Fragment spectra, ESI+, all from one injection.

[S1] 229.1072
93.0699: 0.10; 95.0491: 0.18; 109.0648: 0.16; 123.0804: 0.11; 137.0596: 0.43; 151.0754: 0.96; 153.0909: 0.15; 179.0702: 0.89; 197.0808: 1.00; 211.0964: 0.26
Ion C11H17O5+, likely [M+H]+ of C11H16O5; structure open. Observed at 333 s.
Annotated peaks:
  93.0699 = C7H9+
  95.0491 = C6H7O+
  109.0648 = C7H9O+
  123.0804 = C8H11O+
  137.0596 = C8H9O2+ (C3H8O3 lost)
  151.0754 = C9H11O2+ (C2H6O3 lost)
  153.0909 = C9H13O2+ (C2H4O3 lost)
  179.0702 = C10H11O3+ (CH6O2 lost)
  197.0808 = C10H13O4+ (CH4O lost)
  211.0964 = C11H15O4+ (H2O lost)

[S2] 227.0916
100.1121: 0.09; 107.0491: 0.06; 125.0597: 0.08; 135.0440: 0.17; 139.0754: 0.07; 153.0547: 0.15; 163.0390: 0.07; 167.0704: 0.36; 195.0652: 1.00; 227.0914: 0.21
Ion C11H15O5+, likely [M+H]+ of C11H14O5; structure open. Observed at 336 s.
Annotated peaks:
  107.0491 = C7H7O+
  125.0597 = C7H9O2+
  135.0440 = C8H7O2+ (C3H8O3 lost)
  139.0754 = C8H11O2+ (C3H4O3 lost)
  153.0547 = C8H9O3+ (C3H6O2 lost)
  163.0390 = C9H7O3+ (C2H8O2 lost)
  167.0704 = C9H11O3+ (C2H4O2 lost)
  195.0652 = C10H11O4+ (CH4O lost)
  227.0914 = C11H15O5+ precursor

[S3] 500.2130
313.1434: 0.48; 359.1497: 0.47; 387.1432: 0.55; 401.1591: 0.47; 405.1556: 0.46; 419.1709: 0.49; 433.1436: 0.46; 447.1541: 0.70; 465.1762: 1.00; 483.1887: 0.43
Ion C23H34NO11+, likely [M+NH4]+ of C23H30O11; structure open. Observed at 343 s.
Annotated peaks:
  359.1497 = C20H23O6+
  387.1432 = C21H23O7+
  401.1591 = C22H25O7+ (CH9NO4 lost)
  405.1556 = C21H25O8+ (C2H9NO3 lost)
  419.1709 = C22H27O8+ (CH7NO3 lost)
  465.1762 = C23H29O10+ (H2O + NH3 lost)
Candidates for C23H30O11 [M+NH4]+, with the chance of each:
  COC(=O)C12OCC34C(CC5C(C)CC(=O)C(O)C5(C)C3C(O)C1O)OC(=O)C(OC(C)=O)C24 41%
  C=C(C)C1CC2OC(=O)C(OC(C)=O)C3C4(C(=O)OC)OCC23C(C(O)C4O)C1(C)CC(=O)O 10%
  COC(=O)C12OCC34C(CC5C(C)C(O)C(=O)CC5(C)C3C(O)C1O)OC(=O)C(OC(C)=O)C24 7%
  other 42%

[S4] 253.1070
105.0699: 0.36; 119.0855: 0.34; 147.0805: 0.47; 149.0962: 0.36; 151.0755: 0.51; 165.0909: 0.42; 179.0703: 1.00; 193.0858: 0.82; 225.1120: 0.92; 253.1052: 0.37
The ion is C13H17O5+. Observed at 345 s.
Annotated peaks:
  105.0699 = C8H9+
  119.0855 = C9H11+
  147.0805 = C10H11O+
  149.0962 = C10H13O+
  151.0755 = C9H11O2+
  165.0909 = C10H13O2+ (C3H4O3 lost)
  179.0703 = C10H11O3+ (C3H6O2 lost)
  193.0858 = C11H13O3+ (C2H4O2 lost)
  225.1120 = C12H17O4+ (CO lost)
  253.1052 = C13H17O5+ precursor

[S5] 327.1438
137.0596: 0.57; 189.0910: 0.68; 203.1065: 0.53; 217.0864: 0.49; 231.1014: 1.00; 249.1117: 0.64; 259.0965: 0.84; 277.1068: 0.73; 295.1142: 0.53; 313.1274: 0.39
Ion C16H23O7+, likely [M+H]+ of C16H22O7; structure open. Observed at 351 s.
Annotated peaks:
  137.0596 = C8H9O2+
  189.0910 = C12H13O2+
  203.1065 = C13H15O2+
  217.0864 = C13H13O3+
  231.1014 = C14H15O3+ (C2H8O4 lost)
  249.1117 = C14H17O4+ (C2H6O3 lost)
  259.0965 = C15H15O4+ (CH8O3 lost)
  277.1068 = C15H17O5+ (CH6O2 lost)
  313.1274 = C15H21O7+ (CH2 lost)

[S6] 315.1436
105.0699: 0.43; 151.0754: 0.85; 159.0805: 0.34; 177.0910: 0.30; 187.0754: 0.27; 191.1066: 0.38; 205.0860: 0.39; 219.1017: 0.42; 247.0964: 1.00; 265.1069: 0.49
Ion C15H23O7+, likely [M+H]+ of C15H22O7; structure open. Observed at 354 s.
Annotated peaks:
  105.0699 = C8H9+
  151.0754 = C9H11O2+
  159.0805 = C11H11O+
  177.0910 = C11H13O2+
  187.0754 = C12H11O2+
  191.1066 = C12H15O2+
  205.0860 = C12H13O3+
  219.1017 = C13H15O3+ (C2H8O4 lost)
  247.0964 = C14H15O4+ (CH8O3 lost)
  265.1069 = C14H17O5+ (CH6O2 lost)

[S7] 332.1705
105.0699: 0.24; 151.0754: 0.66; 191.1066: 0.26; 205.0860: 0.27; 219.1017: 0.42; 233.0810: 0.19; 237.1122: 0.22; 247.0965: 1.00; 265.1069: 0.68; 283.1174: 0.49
Ion C15H26NO7+, likely [M+NH4]+ of C15H22O7; structure open. Observed at 355 s.
Annotated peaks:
  105.0699 = C8H9+
  151.0754 = C9H11O2+
  191.1066 = C12H15O2+
  205.0860 = C12H13O3+
  219.1017 = C13H15O3+
  233.0810 = C13H13O4+ (C2H13NO3 lost)
  237.1122 = C13H17O4+ (C2H9NO3 lost)
  247.0965 = C14H15O4+ (CH11NO3 lost)
  265.1069 = C14H17O5+ (CH9NO2 lost)
  283.1174 = C14H19O6+ (CH7NO lost)

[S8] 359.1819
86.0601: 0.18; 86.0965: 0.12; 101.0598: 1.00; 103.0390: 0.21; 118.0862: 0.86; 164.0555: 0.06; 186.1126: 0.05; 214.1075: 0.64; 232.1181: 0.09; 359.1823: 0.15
The ion is C16H27N2O7+. Observed at 356 s.
Annotated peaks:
  86.0601 = C4H8NO+
  86.0965 = C5H12N+
  101.0598 = C5H9O2+
  103.0390 = C4H7O3+
  118.0862 = C5H12NO2+
  164.0555 = C5H10NO5+
  186.1126 = C9H16NO3+
  214.1075 = C10H16NO4+
  232.1181 = C10H18NO5+
  359.1823 = C16H27N2O7+ precursor

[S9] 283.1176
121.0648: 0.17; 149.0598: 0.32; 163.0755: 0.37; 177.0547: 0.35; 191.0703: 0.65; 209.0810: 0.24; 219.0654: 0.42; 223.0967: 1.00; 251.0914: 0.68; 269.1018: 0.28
The ion is C14H19O6+. Co-elutes with S7, which gives this ion as a fragment: possibly formed in the source. Observed at 356 s.
Annotated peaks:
  121.0648 = C8H9O+
  149.0598 = C9H9O2+
  163.0755 = C10H11O2+
  177.0547 = C10H9O3+
  191.0703 = C11H11O3+ (C3H8O3 lost)
  209.0810 = C11H13O4+ (C3H6O2 lost)
  219.0654 = C12H11O4+ (C2H8O2 lost)
  223.0967 = C12H15O4+ (C2H4O2 lost)
  251.0914 = C13H15O5+ (CH4O lost)
  269.1018 = C13H17O6+ (CH2 lost)

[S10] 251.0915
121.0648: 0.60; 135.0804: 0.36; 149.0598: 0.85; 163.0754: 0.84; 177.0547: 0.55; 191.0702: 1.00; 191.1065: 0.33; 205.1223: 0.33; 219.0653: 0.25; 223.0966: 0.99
The ion is C13H15O5+. Observed at 357 s.
Annotated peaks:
  121.0648 = C8H9O+
  135.0804 = C9H11O+
  149.0598 = C9H9O2+
  163.0754 = C10H11O2+ (C3H4O3 lost)
  177.0547 = C10H9O3+ (C3H6O2 lost)
  191.0702 = C11H11O3+ (C2H4O2 lost)
  219.0653 = C12H11O4+ (CH4O lost)
  223.0966 = C12H15O4+ (CO lost)

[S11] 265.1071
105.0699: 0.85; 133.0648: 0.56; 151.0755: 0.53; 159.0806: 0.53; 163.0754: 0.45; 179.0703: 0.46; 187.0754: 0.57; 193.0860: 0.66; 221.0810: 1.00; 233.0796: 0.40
The ion is C14H17O5+. Possibly an in-source product of S6. Observed at 358 s.
Annotated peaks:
  105.0699 = C8H9+
  133.0648 = C9H9O+
  151.0755 = C9H11O2+
  159.0806 = C11H11O+
  163.0754 = C10H11O2+
  179.0703 = C10H11O3+ (C4H6O2 lost)
  187.0754 = C12H11O2+ (C2H6O3 lost)
  193.0860 = C11H13O3+ (C3H4O2 lost)
  221.0810 = C12H13O4+ (C2H4O lost)

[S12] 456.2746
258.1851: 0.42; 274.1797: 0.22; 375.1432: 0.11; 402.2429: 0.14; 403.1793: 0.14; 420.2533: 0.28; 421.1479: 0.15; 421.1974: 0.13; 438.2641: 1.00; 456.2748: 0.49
The ion is C27H38NO5+. Observed at 359 s.
Annotated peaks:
  258.1851 = C17H24NO+
  274.1797 = C17H24NO2+
  402.2429 = C27H32NO2+ (3 H2O lost)
  420.2533 = C27H34NO3+ (2 H2O lost)
  438.2641 = C27H36NO4+ (H2O lost)
  456.2748 = C27H38NO5+ precursor

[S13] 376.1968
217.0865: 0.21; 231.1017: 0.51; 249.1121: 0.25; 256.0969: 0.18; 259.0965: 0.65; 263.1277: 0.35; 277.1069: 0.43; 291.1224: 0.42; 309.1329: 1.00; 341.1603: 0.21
Ion C17H30NO8+, likely [M+NH4]+ of C17H26O8; structure open. Observed at 365 s.
Annotated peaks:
  231.1017 = C14H15O3+
  249.1121 = C14H17O4+
  259.0965 = C15H15O4+
  263.1277 = C15H19O4+
  277.1069 = C15H17O5+ (C2H13NO3 lost)
  291.1224 = C16H19O5+ (CH11NO3 lost)
  309.1329 = C16H21O6+ (CH9NO2 lost)
  341.1603 = C17H25O7+ (H2O + NH3 lost)

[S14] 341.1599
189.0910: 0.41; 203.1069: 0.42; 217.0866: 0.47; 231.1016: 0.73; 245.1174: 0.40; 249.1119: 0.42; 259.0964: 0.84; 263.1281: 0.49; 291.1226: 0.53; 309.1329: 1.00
Ion C17H25O7+, likely [M+H]+ of C17H24O7; structure open. Observed at 366 s.
Annotated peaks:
  189.0910 = C12H13O2+
  203.1069 = C13H15O2+
  231.1016 = C14H15O3+
  245.1174 = C15H17O3+ (C2H8O4 lost)
  249.1119 = C14H17O4+ (C3H8O3 lost)
  259.0964 = C15H15O4+ (C2H10O3 lost)
  263.1281 = C15H19O4+ (C2H6O3 lost)
  291.1226 = C16H19O5+ (CH6O2 lost)
  309.1329 = C16H21O6+ (CH4O lost)

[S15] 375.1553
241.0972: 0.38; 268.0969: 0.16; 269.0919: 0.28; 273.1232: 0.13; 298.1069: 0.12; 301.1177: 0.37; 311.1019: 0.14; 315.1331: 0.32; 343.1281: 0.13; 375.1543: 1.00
Ion C19H23N2O6+, likely [M+H]+ of C19H22N2O6; structure open. Observed at 374 s.
Annotated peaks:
  241.0972 = C14H13N2O2+
  268.0969 = C16H14NO3+
  269.0919 = C15H13N2O3+
  273.1232 = C15H17N2O3+
  298.1069 = C17H16NO4+ (C2H7NO2 lost)
  301.1177 = C16H17N2O4+ (C3H6O2 lost)
  311.1019 = C17H15N2O4+ (C2H8O2 lost)
  315.1331 = C17H19N2O4+ (C2H4O2 lost)
  343.1281 = C18H19N2O5+ (CH4O lost)
  375.1543 = C19H23N2O6+ precursor

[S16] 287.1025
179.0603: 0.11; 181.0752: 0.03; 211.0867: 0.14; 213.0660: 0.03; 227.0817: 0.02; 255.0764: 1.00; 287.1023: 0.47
Ion C15H15N2O4+, likely [M+H]+ of C15H14N2O4; structure open. Class: Harmala alkaloids. Observed at 376 s.
Annotated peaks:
  179.0603 = C12H7N2+
  211.0867 = C13H11N2O+ (C2H4O3 lost)
  255.0764 = C14H11N2O3+ (CH4O lost)
  287.1023 = C15H15N2O4+ precursor
Candidates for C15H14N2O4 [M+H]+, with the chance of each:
  COC(OC)c1nc(C(=O)O)cc2c1[nH]c1ccccc12 (in silico) 19%
  other 81%

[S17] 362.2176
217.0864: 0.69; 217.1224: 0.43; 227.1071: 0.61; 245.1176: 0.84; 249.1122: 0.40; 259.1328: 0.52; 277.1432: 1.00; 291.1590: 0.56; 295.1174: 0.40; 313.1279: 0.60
Ion C17H32NO7+, likely [M+NH4]+ of C17H28O7; structure open. Observed at 377 s.
Annotated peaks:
  217.1224 = C14H17O2+
  245.1176 = C15H17O3+
  249.1122 = C14H17O4+
  259.1328 = C16H19O3+
  277.1432 = C16H21O4+ (CH11NO3 lost)
  291.1590 = C17H23O4+ (H9NO3 lost)

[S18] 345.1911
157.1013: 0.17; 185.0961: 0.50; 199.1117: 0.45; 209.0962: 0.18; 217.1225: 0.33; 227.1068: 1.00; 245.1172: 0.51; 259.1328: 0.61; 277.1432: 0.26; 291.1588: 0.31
Ion C17H29O7+, likely [M+H]+ of C17H28O7; structure open. Observed at 381 s.
Annotated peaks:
  157.1013 = C12H13+
  185.0961 = C13H13O+
  199.1117 = C14H15O+
  217.1225 = C14H17O2+
  227.1068 = C15H15O2+
  245.1172 = C15H17O3+
  259.1328 = C16H19O3+ (CH10O4 lost)
  277.1432 = C16H21O4+ (CH8O3 lost)
  291.1588 = C17H23O4+ (3 H2O lost)

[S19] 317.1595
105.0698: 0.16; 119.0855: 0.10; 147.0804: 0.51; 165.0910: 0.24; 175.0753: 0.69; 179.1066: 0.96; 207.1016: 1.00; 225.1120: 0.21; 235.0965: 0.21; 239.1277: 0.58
Ion C15H25O7+, likely [M+H]+ of C15H24O7; structure open. Observed at 385 s.
Annotated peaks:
  105.0698 = C8H9+
  119.0855 = C9H11+
  147.0804 = C10H11O+
  165.0910 = C10H13O2+
  179.1066 = C11H15O2+
  207.1016 = C12H15O3+
  225.1120 = C12H17O4+ (C3H8O3 lost)
  235.0965 = C13H15O4+ (C2H10O3 lost)
  239.1277 = C13H19O4+ (C2H6O3 lost)

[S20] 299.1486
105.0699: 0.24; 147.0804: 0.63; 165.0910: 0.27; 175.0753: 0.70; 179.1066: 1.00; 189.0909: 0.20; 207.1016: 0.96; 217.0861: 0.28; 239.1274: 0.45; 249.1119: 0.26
Ion C15H23O6+, likely [M+H]+ of C15H22O6; structure open. Observed at 385 s.
Annotated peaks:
  105.0699 = C8H9+
  147.0804 = C10H11O+
  165.0910 = C10H13O2+
  179.1066 = C11H15O2+
  189.0909 = C12H13O2+
  207.1016 = C12H15O3+ (C3H8O3 lost)
  217.0861 = C13H13O3+ (C2H10O3 lost)
  239.1274 = C13H19O4+ (C2H4O2 lost)
  249.1119 = C14H17O4+ (CH6O2 lost)

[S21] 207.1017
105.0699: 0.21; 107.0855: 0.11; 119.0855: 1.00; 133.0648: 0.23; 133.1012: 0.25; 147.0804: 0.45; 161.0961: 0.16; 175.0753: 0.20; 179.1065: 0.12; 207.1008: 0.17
The ion is C12H15O3+. Possibly an in-source product of S19. Observed at 386 s.
Annotated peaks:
  105.0699 = C8H9+
  107.0855 = C8H11+
  119.0855 = C9H11+ (C3H4O3 lost)
  133.0648 = C9H9O+ (C3H6O2 lost)
  133.1012 = C10H13+ (C2H2O3 lost)
  147.0804 = C10H11O+ (C2H4O2 lost)
  161.0961 = C11H13O+ (CH2O2 lost)
  175.0753 = C11H11O2+ (CH4O lost)
  179.1065 = C11H15O2+ (CO lost)
  207.1008 = C12H15O3+ precursor

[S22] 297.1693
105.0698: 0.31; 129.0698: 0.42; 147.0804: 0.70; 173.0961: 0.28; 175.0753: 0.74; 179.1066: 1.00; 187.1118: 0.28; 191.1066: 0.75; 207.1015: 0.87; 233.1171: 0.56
Best ion formula, uncertain: C16H25O5+. Observed at 390 s.
Annotated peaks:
  105.0698 = C8H9+
  129.0698 = C10H9+
  147.0804 = C10H11O+
  179.1066 = C11H15O2+
  187.1118 = C13H15O+
  191.1066 = C12H15O2+
  207.1015 = C12H15O3+ (C4H10O2 lost)
  233.1171 = C14H17O3+ (C2H8O2 lost)

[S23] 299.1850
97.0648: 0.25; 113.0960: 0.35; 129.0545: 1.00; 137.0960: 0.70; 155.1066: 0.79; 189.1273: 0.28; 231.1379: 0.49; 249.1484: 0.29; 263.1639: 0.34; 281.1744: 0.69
The ion is C16H27O5+. Observed at 392 s.
Annotated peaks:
  97.0648 = C6H9O+
  113.0960 = C7H13O+
  129.0545 = C6H9O3+
  137.0960 = C9H13O+
  155.1066 = C9H15O2+
  189.1273 = C13H17O+
  231.1379 = C15H19O2+ (CH8O3 lost)
  249.1484 = C15H21O3+ (CH6O2 lost)
  263.1639 = C16H23O3+ (2 H2O lost)
  281.1744 = C16H25O4+ (H2O lost)

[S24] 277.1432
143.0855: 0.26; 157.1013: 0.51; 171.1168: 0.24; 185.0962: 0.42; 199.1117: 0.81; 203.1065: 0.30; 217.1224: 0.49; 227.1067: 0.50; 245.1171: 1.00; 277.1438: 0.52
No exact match. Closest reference: Psilostachyin B, C=C1C(=O)OC2C1CCC(C)=C1CCC(=O)OC12C ([M+H]+ 263.1278), shifted by +14.0157 (+CH2). (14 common, 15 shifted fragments) So [M+H]+ of C16H20O4. Treat the relationship as a lead only. Observed at 393 s.
Annotated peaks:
  143.0855 = C11H11+
  157.1013 = C12H13+
  171.1168 = C13H15+
  185.0962 = C13H13O+ (C3H8O3 lost)
  199.1117 = C14H15O+ (C2H6O3 lost)
  203.1065 = C13H15O2+ (C3H6O2 lost)
  217.1224 = C14H17O2+ (C2H4O2 lost)
  227.1067 = C15H15O2+ (CH6O2 lost)
  245.1171 = C15H17O3+ (CH4O lost)
  277.1438 = C16H21O4+ precursor

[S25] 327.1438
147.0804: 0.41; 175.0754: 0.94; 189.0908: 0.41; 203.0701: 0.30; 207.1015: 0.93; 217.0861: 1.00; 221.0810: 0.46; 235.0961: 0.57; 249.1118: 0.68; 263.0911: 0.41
Ion C16H23O7+, likely [M+H]+ of C16H22O7; structure open. Observed at 396 s.
Annotated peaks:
  147.0804 = C10H11O+
  175.0754 = C11H11O2+
  189.0908 = C12H13O2+
  207.1015 = C12H15O3+
  217.0861 = C13H13O3+
  221.0810 = C12H13O4+
  235.0961 = C13H15O4+ (C3H8O3 lost)
  249.1118 = C14H17O4+ (C2H6O3 lost)
  263.0911 = C14H15O5+ (C2H8O2 lost)

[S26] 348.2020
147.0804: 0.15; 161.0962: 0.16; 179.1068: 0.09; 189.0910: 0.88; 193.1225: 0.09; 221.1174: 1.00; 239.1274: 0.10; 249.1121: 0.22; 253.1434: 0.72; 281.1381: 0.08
Ion C16H30NO7+, likely [M+NH4]+ of C16H26O7; structure open. Observed at 398 s.
Annotated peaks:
  147.0804 = C10H11O+
  161.0962 = C11H13O+
  179.1068 = C11H15O2+
  189.0910 = C12H13O2+
  221.1174 = C13H17O3+
  239.1274 = C13H19O4+
  249.1121 = C14H17O4+ (C2H13NO3 lost)
  253.1434 = C14H21O4+ (C2H9NO3 lost)
  281.1381 = C15H21O5+ (CH9NO2 lost)

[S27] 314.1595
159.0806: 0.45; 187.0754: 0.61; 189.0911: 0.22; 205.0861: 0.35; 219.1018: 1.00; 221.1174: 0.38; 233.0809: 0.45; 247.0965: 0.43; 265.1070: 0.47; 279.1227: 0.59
The ion is C15H24NO6+. Observed at 398 s.
Annotated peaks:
  159.0806 = C11H11O+
  187.0754 = C12H11O2+
  189.0911 = C12H13O2+
  205.0861 = C12H13O3+
  219.1018 = C13H15O3+ (C2H9NO3 lost)
  221.1174 = C13H17O3+ (C2H7NO3 lost)
  233.0809 = C13H13O4+ (C2H11NO2 lost)
  247.0965 = C14H15O4+ (CH9NO2 lost)
  265.1070 = C14H17O5+ (CH7NO lost)
  279.1227 = C15H19O5+ (H2O + NH3 lost)

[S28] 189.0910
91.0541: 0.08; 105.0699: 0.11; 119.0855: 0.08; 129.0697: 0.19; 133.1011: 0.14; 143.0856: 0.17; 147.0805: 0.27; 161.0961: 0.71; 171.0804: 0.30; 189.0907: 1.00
The ion is C12H13O2+. Possibly an in-source product of S26. Observed at 401 s.
Annotated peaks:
  91.0541 = C7H7+ (C5H6O2 lost)
  105.0699 = C8H9+ (C4H4O2 lost)
  119.0855 = C9H11+ (C3H2O2 lost)
  129.0697 = C10H9+ (C2H4O2 lost)
  133.1011 = C10H13+ (C2O2 lost)
  143.0856 = C11H11+ (CH2O2 lost)
  147.0805 = C10H11O+ (C2H2O lost)
  161.0961 = C11H13O+ (CO lost)
  171.0804 = C12H11O+ (H2O lost)
  189.0907 = C12H13O2+ precursor

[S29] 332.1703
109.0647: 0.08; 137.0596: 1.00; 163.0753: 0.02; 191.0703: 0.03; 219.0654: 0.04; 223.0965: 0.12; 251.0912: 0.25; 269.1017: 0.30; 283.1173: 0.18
Ion C15H26NO7+, likely [M+NH4]+ of C15H22O7; structure open. Observed at 409 s.
Annotated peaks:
  109.0647 = C7H9O+
  137.0596 = C8H9O2+
  219.0654 = C12H11O4+
  223.0965 = C12H15O4+
  251.0912 = C13H15O5+ (C2H11NO2 lost)
  269.1017 = C13H17O6+ (C2H9NO lost)
  283.1173 = C14H19O6+ (CH7NO lost)

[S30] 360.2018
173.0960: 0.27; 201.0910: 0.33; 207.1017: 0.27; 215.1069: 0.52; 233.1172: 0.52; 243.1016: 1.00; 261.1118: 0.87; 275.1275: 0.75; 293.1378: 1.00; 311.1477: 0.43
Ion C17H30NO7+, likely [M+NH4]+ of C17H26O7; structure open. Observed at 410 s.
Annotated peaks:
  173.0960 = C12H13O+
  215.1069 = C14H15O2+
  233.1172 = C14H17O3+
  243.1016 = C15H15O3+
  261.1118 = C15H17O4+ (C2H13NO3 lost)
  275.1275 = C16H19O4+ (CH11NO3 lost)
  293.1378 = C16H21O5+ (CH9NO2 lost)
  311.1477 = C16H23O6+ (CH7NO lost)

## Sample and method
Source given for the study: environmental samples
Mass spectrometer: Q Exactive
Method: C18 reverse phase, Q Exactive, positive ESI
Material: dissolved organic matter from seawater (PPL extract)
Extract: solid phase extraction (PPL), methanol
Data set: Lab ETNP 2017 and 2018
Accession: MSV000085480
